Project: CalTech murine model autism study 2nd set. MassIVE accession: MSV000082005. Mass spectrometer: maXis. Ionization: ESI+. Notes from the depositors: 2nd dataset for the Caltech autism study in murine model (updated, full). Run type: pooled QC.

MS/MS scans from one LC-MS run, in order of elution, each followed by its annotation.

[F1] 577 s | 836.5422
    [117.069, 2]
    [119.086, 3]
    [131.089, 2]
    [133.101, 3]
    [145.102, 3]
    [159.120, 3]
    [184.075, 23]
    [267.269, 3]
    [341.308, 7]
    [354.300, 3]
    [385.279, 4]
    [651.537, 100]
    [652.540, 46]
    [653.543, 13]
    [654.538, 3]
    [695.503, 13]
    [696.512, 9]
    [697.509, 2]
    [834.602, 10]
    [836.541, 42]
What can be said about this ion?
Lipid: PS 40:6 (C46H78NO10P, [M+H]+).
Annotated peaks: 341.308 C21H41O3+ | 695.503 C40H72O7P+ | 836.541 C46H79NO10P+ (precursor)

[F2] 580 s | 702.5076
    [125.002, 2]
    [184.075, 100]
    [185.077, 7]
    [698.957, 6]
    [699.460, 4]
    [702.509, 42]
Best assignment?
phosphatidylcholine; PC 30:2; C38H72NO8P; [M+H]+. Only the total of carbons and double bonds is known.
Annotated peaks: 184.075 C5H15NO4P+ | 702.509 C38H73NO8P+ (precursor)

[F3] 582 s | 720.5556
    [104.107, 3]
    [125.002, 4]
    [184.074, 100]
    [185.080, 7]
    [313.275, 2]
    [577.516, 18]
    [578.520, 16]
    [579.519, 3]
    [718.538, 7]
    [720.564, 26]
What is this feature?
Level 3: PC 31:0 | C39H78NO8P | [M+H]+. Sum composition; the individual chains are not resolved.
Annotated peaks: 184.074 C5H15NO4P+ | 185.080 C9H13O4+ | 578.520 C36H68NO4+ | 720.564 C39H79NO8P+ (precursor)
